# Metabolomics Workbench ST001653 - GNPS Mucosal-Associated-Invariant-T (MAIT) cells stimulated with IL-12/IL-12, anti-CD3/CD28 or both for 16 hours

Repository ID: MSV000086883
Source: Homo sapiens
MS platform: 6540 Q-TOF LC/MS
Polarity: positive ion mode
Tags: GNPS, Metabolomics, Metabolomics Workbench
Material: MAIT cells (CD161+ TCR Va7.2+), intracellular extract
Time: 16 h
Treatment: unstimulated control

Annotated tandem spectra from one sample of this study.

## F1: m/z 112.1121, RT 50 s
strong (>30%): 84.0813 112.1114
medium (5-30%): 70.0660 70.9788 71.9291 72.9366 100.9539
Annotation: The ion is C7H14N+. Estimated probability 1.00.
Structure candidates for C7H14N [M]+, most likely first: 30% 4-azoniaspiro[3.4]octane, C1CC[N+]2(C1)CCC2; 5% 1-ethyl-1-azoniabicyclo[3.1.0]hexane, CC[N+]12CCCC1C2; 65% none of these
Assigned peaks: m/z 70.0660 C4H8N+ loss of C3H6; m/z 84.0813 C5H10N+ loss of C2H4; m/z 112.1114 C7H14N+ (precursor)

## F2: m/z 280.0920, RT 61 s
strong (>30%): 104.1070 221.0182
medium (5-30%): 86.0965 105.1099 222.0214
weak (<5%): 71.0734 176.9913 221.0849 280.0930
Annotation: Glycero-3-phosphocholine, C8H20NO6P, [M+Na]+, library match (level 2). SMILES OC(CO)COP(=O)([O-])OCC[N+](C)(C)C.
Assigned peaks: m/z 86.0965 C5H12N+ loss of C3H8NaO6P; m/z 104.1070 C5H14NO+ choline; m/z 176.9913 C3H7NaO5P+ loss of C5H13NO; m/z 221.0182 C5H11NaO6P+ (*CCOP(=O)([O-])OCC(O)CO); m/z 280.0930 C8H20NNaO6P+ (precursor)

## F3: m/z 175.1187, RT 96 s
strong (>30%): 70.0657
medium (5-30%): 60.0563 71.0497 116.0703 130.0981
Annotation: [M+H]+, C6H14N4O2, N=C(N)NCCCC(N)C(=O)O, Arginine [level 2] Isomers are not excluded.
Assigned peaks: m/z 70.0657 C4H8N+ loss of C2H7N3O2; m/z 71.0497 C4H7O+ loss of C2H8N4O; m/z 116.0703 C5H10NO2+ (*CCCC(N)C(=O)O); m/z 130.0981 C5H12N3O+ loss of CH3NO

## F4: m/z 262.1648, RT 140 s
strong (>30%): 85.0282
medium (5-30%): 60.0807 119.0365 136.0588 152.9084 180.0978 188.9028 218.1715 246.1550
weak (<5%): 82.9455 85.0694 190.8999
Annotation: [M+H]+ of CAR 5:0;O, C12H23NO5 (rule-based lipid annotation). Only the carbons, unsaturation and extra oxygens of the chain are known.
Assigned peaks: m/z 60.0807 C3H10N+; m/z 85.0282 C4H5O2+ loss of C8H19NO3

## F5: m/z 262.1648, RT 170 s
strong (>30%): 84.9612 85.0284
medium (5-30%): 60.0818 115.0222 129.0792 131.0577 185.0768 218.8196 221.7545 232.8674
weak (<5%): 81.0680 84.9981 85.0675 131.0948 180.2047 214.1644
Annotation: Fragments are those of a acylcarnitine. Mass fits CAR 5:0;O, C12H23NO5, as [M+H]+.
Assigned peaks: m/z 85.0284 C4H5O2+ loss of C8H19NO3

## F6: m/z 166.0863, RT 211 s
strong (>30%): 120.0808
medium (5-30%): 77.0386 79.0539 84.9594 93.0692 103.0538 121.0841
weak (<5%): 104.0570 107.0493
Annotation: C9H11NO2, seen as [M+H]+. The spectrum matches Phenylalanine, NC(Cc1ccccc1)C(=O)O (MSI level 2).
Assigned peaks: m/z 77.0386 C6H5+ phenyl; m/z 79.0539 C6H7+ (*c1ccccc1); m/z 93.0692 C7H9+ (*Cc1ccccc1); m/z 103.0538 C8H7+ loss of CH5NO2; m/z 107.0493 C7H7O+ loss of C2H5NO; m/z 120.0808 C8H10N+ phenylalanine immonium

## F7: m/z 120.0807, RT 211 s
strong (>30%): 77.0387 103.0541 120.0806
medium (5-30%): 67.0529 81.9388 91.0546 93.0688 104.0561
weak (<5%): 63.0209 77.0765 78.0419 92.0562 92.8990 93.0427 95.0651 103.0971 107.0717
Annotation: The ion is C8H10N+. Possibly formed in the source. Estimated probability 1.00.
Assigned peaks: m/z 77.0387 C6H5+ loss of C2H5N; m/z 91.0546 C7H7+ loss of CH3N; m/z 103.0541 C8H7+ loss of NH3; m/z 120.0806 C8H10N+ (precursor)

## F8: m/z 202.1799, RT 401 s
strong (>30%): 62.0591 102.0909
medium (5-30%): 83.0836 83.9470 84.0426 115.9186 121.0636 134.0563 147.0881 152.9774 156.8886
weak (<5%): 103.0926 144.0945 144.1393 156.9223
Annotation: Ion C11H24NO2+, likely [M+H]+ of C11H23NO2; structure open. Estimated probability 0.97.
Structure candidates for C11H23NO2 [M+H]+, most likely first: 40% 4-Hydroxy-1-(2-hydroxyethyl)-2,2,6,6-tetramethylpiperidine, CC1(C)CC(O)CC(C)(C)N1CCO; 60% none of these
Assigned peaks: m/z 62.0591 C2H8NO+ loss of C9H16O; m/z 102.0909 C5H12NO+ loss of C6H12O

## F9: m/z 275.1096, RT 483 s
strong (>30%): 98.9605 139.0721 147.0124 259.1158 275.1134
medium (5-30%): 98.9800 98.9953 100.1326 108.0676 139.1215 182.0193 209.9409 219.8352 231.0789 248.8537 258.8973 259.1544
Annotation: Unassigned.

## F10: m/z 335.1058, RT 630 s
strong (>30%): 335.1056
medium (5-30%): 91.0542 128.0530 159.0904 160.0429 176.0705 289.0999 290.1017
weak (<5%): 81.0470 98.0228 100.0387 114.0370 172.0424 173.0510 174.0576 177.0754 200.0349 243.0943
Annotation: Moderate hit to Penicillin G, CC1(C)SC2C(NC(=O)Cc3ccccc3)C(=O)N2C1C(=O)O; C16H18N2O4S as [M+H]+. The formula is firmer than the structure.
Assigned peaks: m/z 100.0387 C4H6NO2+; m/z 128.0530 C6H10NS+; m/z 160.0429 C6H10NO2S+ loss of C10H9NO2; m/z 174.0576 C7H12NO2S+ loss of C9H7NO2; m/z 176.0705 C10H10NO2+ loss of C6H9NO2S; m/z 200.0349 C11H6NO3+ loss of C5H13NOS; m/z 243.0943 C14H15N2S+ loss of C2H4O4; m/z 289.0999 C15H17N2O2S+ loss of CH2O2; m/z 335.1056 C16H19N2O4S+ (precursor)

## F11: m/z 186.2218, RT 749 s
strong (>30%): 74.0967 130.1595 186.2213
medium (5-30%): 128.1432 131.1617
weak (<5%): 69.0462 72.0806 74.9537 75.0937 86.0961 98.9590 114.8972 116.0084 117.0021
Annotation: The ion is C12H28N+. Estimated probability 0.99.
Assigned peaks: m/z 72.0806 C4H10N+ loss of C8H18; m/z 74.0967 C4H12N+ loss of C8H16; m/z 128.1432 C8H18N+ loss of C4H10; m/z 130.1595 C8H20N+ loss of C4H8; m/z 186.2213 C12H28N+ (precursor)

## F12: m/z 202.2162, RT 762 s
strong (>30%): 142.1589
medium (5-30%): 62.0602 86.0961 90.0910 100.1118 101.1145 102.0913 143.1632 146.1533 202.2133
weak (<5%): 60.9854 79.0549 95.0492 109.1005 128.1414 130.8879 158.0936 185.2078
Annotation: Ion C12H28NO+, likely [M+H]+ of C12H27NO; structure open. Estimated probability 0.91.
Structure candidates for C12H27NO [M+H]+, most likely first: 11% 4-(dibutylamino)butan-2-ol, CCCCN(CCCC)CCC(C)O (in silico); 89% none of these
Assigned peaks: m/z 62.0602 C2H8NO+ loss of C10H20; m/z 86.0961 C5H12N+ loss of C7H16O; m/z 90.0910 C4H12NO+ loss of C8H16; m/z 100.1118 C6H14N+ loss of C6H14O; m/z 102.0913 C5H12NO+ loss of C7H16; m/z 142.1589 C9H20N+ loss of C3H8O; m/z 146.1533 C8H20NO+ loss of C4H8

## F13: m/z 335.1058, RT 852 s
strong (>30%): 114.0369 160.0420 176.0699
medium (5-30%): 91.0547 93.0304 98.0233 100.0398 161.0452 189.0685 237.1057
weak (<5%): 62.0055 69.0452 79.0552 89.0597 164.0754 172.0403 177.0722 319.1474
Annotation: Penicillin G, C16H18N2O4S, [M+H]+, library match (level 2). SMILES O=C1C(NC(=O)Cc2ccccc2)C2SC(C)(C)C(C(=O)O)N12.
Assigned peaks: m/z 69.0452 C3H5N2+; m/z 91.0547 C7H7+ benzyl/tropylium; m/z 98.0233 C4H4NO2+; m/z 114.0369 C5H8NS+; m/z 160.0420 C6H10NO2S+ loss of C10H9NO2; m/z 176.0699 C10H10NO2+ loss of C6H9NO2S; m/z 189.0685 C7H13N2O2S+ loss of C9H6O2

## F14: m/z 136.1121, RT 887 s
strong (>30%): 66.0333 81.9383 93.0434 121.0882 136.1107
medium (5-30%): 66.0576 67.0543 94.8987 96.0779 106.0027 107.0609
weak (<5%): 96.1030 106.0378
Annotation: The ion is C9H14N+. Estimated probability 0.96.
Assigned peaks: m/z 66.0333 C4H4N+ loss of C5H10; m/z 67.0543 C5H7+ loss of C4H7N; m/z 121.0882 C8H11N+•; m/z 136.1107 C9H14N+ (precursor)

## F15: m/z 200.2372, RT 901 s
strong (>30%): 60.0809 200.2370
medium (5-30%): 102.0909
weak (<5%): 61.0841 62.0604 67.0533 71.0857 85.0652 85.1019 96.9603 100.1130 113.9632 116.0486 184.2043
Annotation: Ion C13H30N+, likely [M]+ of C13H30N; structure open. Estimated probability 0.97.
Structure candidates for C13H30N [M]+, most likely first: 46% decyltrimethylammonium ion, CCCCCCCCCC[N+](C)(C)C; 54% none of these
Assigned peaks: m/z 60.0809 C3H10N+ loss of C10H20; m/z 71.0857 C5H11+ loss of C8H19N; m/z 85.1019 C6H13+ loss of C7H17N; m/z 200.2370 C13H30N+ (precursor)

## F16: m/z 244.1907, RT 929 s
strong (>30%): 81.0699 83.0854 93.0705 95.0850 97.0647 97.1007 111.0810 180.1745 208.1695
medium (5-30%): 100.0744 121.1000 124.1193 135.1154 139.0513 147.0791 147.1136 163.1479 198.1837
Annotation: Ion C13H26NO3+, likely [M+H]+ of C13H25NO3; structure open. Estimated probability 0.94.
Structure candidates for C13H25NO3 [M+H]+, most likely first: 17% 13-amino-13-oxotridecanoic acid, NC(=O)CCCCCCCCCCCC(=O)O (in silico); 83% none of these
Assigned peaks: m/z 81.0699 C6H9+ loss of C7H17NO3; m/z 83.0854 C6H11+ loss of C7H15NO3; m/z 93.0705 C7H9+ loss of C6H17NO3; m/z 95.0850 C7H11+ loss of C6H15NO3; m/z 97.0647 C6H9O+ loss of C7H17NO2; m/z 97.1007 C7H13+ loss of C6H13NO3; m/z 111.0810 C7H11O+ loss of C6H15NO2; m/z 163.1479 C12H19+ loss of CH7NO3; m/z 180.1745 C12H22N+ loss of CH2O2 + H2O; m/z 208.1695 C13H22NO+ loss of 2 H2O

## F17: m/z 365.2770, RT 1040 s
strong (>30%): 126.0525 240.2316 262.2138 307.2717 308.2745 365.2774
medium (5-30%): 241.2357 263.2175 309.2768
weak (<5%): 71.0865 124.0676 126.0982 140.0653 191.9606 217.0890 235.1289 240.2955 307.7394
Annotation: Lauramidopropyl betaine, CCCCCCCCCCCC(=O)NCCC[N+](C)(C)CC(=O)[O-] or a close isomer (C19H38N2O3, [M+Na]+). Estimated probability 0.95.
Structure candidates for C19H38N2O3 [M+Na]+, most likely first: 95% Lauramidopropyl betaine, CCCCCCCCCCCC(=O)NCCC[N+](C)(C)CC(=O)[O-]; 5% none of these
Assigned peaks: m/z 126.0525 C4H9NNaO2+; m/z 240.2316 C15H30NO+ loss of C4H8NNaO2; m/z 262.2138 C15H29NNaO+ loss of C4H9NO2; m/z 307.2717 C17H36N2NaO+ loss of C2H2O2; m/z 365.2774 C19H38N2NaO3+ (precursor)

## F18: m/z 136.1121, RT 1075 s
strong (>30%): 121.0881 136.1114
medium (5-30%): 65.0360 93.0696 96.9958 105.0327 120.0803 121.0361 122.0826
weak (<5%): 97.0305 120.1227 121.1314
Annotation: The ion is C9H14N+. Estimated probability 0.96.
Assigned peaks: m/z 93.0696 C7H9+ loss of C2H5N; m/z 120.0803 C8H10N+ loss of CH4; m/z 121.0881 C8H11N+•; m/z 136.1114 C9H14N+ (precursor)

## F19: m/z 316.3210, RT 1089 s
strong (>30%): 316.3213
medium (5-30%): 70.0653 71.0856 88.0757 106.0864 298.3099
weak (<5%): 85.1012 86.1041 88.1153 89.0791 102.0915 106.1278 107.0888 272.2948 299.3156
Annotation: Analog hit: 2,2'-(Tetradecylimino)diethanol | CCCCCCCCCCCCCCN(CCO)CCO | [M+H]+ | delta +14.0157 | +CH2. That gives C19H41NO2 ([M+H]+). Suggests one more CH2 (methylated form or homolog). The formula is firmer than the structure.
Assigned peaks: m/z 70.0653 C4H8N+; m/z 71.0856 C5H11+; m/z 85.1012 C6H13+; m/z 88.0757 C4H10NO+; m/z 102.0915 C5H12NO+; m/z 106.0864 C4H12NO2+; m/z 272.2948 C17H38NO+ loss of C2H4O; m/z 298.3099 C19H40NO+ loss of H2O; m/z 316.3213 C19H42NO2+ (precursor)

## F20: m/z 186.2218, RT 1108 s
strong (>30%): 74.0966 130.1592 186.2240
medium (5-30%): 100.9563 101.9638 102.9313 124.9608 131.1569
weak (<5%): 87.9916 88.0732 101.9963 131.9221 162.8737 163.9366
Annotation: The ion is C12H28N+. Estimated probability 1.00.
Assigned peaks: m/z 74.0966 C4H12N+ loss of C8H16; m/z 130.1592 C8H20N+ loss of C4H8

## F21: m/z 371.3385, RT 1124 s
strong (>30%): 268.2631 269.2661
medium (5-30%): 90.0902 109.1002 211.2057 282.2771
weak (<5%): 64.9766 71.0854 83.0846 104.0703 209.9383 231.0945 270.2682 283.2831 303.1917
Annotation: No confident match or formula.

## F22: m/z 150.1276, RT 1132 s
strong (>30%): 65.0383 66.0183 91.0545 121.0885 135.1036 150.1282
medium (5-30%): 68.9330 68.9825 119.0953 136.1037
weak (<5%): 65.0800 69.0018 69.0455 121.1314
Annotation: The ion is C10H16N+. Estimated probability 0.97.
Assigned peaks: m/z 65.0383 C5H5+ loss of C5H11N; m/z 91.0545 C7H7+ loss of C3H9N; m/z 121.0885 C8H11N+•; m/z 135.1036 C9H13N+•; m/z 150.1282 C10H16N+ (precursor)

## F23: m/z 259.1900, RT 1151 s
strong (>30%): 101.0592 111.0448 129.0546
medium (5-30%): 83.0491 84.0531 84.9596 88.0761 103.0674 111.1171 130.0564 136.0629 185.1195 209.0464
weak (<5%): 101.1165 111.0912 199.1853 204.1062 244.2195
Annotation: Ion C14H27O4+, likely [M+H]+ of C14H26O4; structure open. Estimated probability 0.97.
Structure candidates for C14H26O4 [M+H]+, most likely first: 25% Diisobutyl adipate, CC(C)COC(=O)CCCCC(=O)OCC(C)C; 14% dibutyladipate, CCCCOC(=O)CCCCC(=O)OCCCC; 61% none of these
Assigned peaks: m/z 83.0491 C5H7O+ loss of C9H20O3; m/z 101.0592 C5H9O2+ loss of C9H18O2; m/z 111.0448 C6H7O2+ loss of C8H20O2; m/z 111.1171 C8H15+ loss of C6H12O4; m/z 129.0546 C6H9O3+ loss of C8H18O

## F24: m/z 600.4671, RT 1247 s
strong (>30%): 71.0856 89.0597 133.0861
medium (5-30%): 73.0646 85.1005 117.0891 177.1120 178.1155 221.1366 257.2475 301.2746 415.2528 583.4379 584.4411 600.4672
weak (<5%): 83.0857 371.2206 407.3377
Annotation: C30H62O10, [M+NH4]+: Polidocanol or an isomer (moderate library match). CCCCCCCCCCCCOCCOCCOCCOCCOCCOCCOCCOCCOCCO Branching and double-bond position are not determined by this spectrum.
Assigned peaks: m/z 71.0856 C5H11+; m/z 73.0646 C4H9O+; m/z 83.0857 C6H11+; m/z 85.1005 C6H13+; m/z 89.0597 C4H9O2+; m/z 133.0861 C6H13O3+; m/z 177.1120 C8H17O4+; m/z 257.2475 C16H33O2+; m/z 301.2746 C18H37O3+; m/z 415.2528 C18H39O10+ loss of C12H27N; m/z 600.4672 C30H66NO10+ (precursor)

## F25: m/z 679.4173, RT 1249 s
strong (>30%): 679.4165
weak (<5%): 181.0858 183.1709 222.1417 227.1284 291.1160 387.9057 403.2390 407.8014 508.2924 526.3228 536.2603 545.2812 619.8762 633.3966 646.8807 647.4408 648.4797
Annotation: Not annotated.

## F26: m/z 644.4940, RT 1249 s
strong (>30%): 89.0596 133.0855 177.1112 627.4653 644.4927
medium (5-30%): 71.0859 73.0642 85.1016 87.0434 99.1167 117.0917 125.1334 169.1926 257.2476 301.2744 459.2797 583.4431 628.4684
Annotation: Level 3: related to the [M+NH4]+ ion of Polidocanol, CCCCCCCCCCCCOCCOCCOCCOCCOCCOCCOCCOCCOCCO, with +C2H4O (+44.0262 Da). So [M+NH4]+ of C32H66O11. Treat the relationship as a lead only.
Assigned peaks: m/z 71.0859 C5H11+; m/z 73.0642 C4H9O+; m/z 85.1016 C6H13+; m/z 87.0434 C4H7O2+; m/z 89.0596 C4H9O2+; m/z 99.1167 C7H15+; m/z 117.0917 C6H13O2+; m/z 125.1334 C9H17+; m/z 133.0855 C6H13O3+; m/z 177.1112 C8H17O4+; m/z 257.2476 C16H33O2+; m/z 301.2744 C18H37O3+; m/z 459.2797 C20H43O11+ loss of C12H27N; m/z 583.4431 C30H63O10+ loss of C2H7NO; m/z 627.4653 C32H67O11+ loss of NH3; m/z 644.4927 C32H70NO11+ (precursor)

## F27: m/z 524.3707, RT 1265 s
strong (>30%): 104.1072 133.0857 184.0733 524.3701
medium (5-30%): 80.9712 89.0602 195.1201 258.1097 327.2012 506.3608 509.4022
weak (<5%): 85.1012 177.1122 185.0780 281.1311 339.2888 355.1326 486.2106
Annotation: [M+H]+ of LPC 18:0, C26H54NO7P (rule-based lipid annotation).
Assigned peaks: m/z 104.1072 C5H14NO+; m/z 184.0733 C5H15NO4P+; m/z 258.1097 C8H21NO6P+; m/z 506.3608 C26H53NO6P+ loss of H2O; m/z 524.3701 C26H55NO7P+ (precursor)

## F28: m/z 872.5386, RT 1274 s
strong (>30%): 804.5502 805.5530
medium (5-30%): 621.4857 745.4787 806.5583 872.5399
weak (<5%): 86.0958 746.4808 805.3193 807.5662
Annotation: Unknown.

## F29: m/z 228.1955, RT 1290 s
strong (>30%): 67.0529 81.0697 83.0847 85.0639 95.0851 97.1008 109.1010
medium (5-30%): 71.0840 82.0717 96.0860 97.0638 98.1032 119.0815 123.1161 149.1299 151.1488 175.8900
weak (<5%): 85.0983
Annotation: The ion is C13H26NO2+. Estimated probability 1.00.
Assigned peaks: m/z 81.0697 C6H9+ loss of C7H17NO2; m/z 83.0847 C6H11+ loss of C7H15NO2; m/z 85.0639 C5H9O+ loss of C8H17NO; m/z 95.0851 C7H11+ loss of C6H15NO2; m/z 97.0638 C6H9O+ loss of C7H17NO; m/z 97.1008 C7H13+ loss of C6H13NO2; m/z 109.1010 C8H13+ loss of C5H13NO2; m/z 123.1161 C9H15+ loss of C4H11NO2; m/z 151.1488 C11H19+ loss of C2H7NO2

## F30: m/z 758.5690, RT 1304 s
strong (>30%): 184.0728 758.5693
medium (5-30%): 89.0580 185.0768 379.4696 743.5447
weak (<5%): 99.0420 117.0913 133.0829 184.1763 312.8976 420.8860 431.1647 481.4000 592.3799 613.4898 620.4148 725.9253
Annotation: phosphatidylcholine; PC 34:2; C42H80NO8P; [M+H]+.
Assigned peaks: m/z 184.0728 C5H15NO4P+; m/z 743.5447 C41H78NO8P+•; m/z 758.5693 C42H81NO8P+ (precursor)

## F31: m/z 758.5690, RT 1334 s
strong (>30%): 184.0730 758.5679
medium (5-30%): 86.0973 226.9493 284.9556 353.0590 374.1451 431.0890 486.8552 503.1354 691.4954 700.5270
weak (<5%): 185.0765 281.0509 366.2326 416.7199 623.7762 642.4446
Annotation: Fragments are those of a phosphatidylcholine. Mass fits PC 34:2, C42H80NO8P, as [M+H]+.
Assigned peaks: m/z 86.0973 C5H12N+; m/z 184.0730 C5H15NO4P+; m/z 700.5270 C39H75NO7P+ loss of C3H6O; m/z 758.5679 C42H81NO8P+ (precursor)
